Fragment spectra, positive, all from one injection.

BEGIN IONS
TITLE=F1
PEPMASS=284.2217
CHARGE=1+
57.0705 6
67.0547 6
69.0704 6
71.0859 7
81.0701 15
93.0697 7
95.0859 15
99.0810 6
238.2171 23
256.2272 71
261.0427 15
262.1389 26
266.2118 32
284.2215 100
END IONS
The ion is C16H30NO3+. Estimated probability 0.99. tR 5.4 min.
Peak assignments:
- m/z 57.0705 C4H9+
- m/z 67.0547 C5H7+
- m/z 69.0704 C5H9+
- m/z 71.0859 C5H11+
- m/z 81.0701 C6H9+
- m/z 93.0697 C7H9+
- m/z 95.0859 C7H11+
- m/z 99.0810 C6H11O+
- m/z 238.2171 C15H28NO+ (CH2O2 lost)
- m/z 256.2272 C15H30NO2+ (CO lost)
- m/z 266.2118 C16H28NO2+ (H2O lost)
- m/z 284.2215 C16H30NO3+ precursor

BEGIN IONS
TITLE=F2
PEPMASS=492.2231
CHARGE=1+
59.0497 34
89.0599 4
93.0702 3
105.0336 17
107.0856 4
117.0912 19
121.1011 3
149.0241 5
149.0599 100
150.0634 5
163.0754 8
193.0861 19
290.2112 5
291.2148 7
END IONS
C25H34NO9+; most likely C25H30O9 as [M+NH4]+. No structure assigned. Likely class: Benzene and substituted derivatives. Estimated probability 0.96. tR 5.4 min.
Peak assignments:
- m/z 59.0497 C3H7O+
- m/z 105.0336 C7H5O+
- m/z 117.0912 C6H13O2+
- m/z 149.0241 C8H5O3+
- m/z 149.0599 C9H9O2+
- m/z 163.0754 C10H11O2+
- m/z 193.0861 C11H13O3+
- m/z 290.2112 C18H28NO2+

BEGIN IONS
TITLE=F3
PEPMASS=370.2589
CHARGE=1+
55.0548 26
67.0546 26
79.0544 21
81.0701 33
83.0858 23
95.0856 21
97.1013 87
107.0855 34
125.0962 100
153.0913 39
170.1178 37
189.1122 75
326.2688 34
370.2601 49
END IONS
Ion formula probably C20H36NO5+. Estimated probability 0.76. tR 5.5 min.
Peak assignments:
- m/z 55.0548 C4H7+
- m/z 67.0546 C5H7+
- m/z 79.0544 C6H7+
- m/z 81.0701 C6H9+
- m/z 83.0858 C6H11+
- m/z 95.0856 C7H11+
- m/z 97.1013 C7H13+
- m/z 107.0855 C8H11+
- m/z 125.0962 C8H13O+
- m/z 153.0913 C9H13O2+
- m/z 170.1178 C9H16NO2+
- m/z 189.1122 C9H17O4+
- m/z 326.2688 C19H36NO3+ (CO2 lost)
- m/z 370.2601 C20H36NO5+ precursor

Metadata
MS platform: Q Exactive
Method: C18 RP-UHPLC Q Exactive positive
Run type: blank
Title: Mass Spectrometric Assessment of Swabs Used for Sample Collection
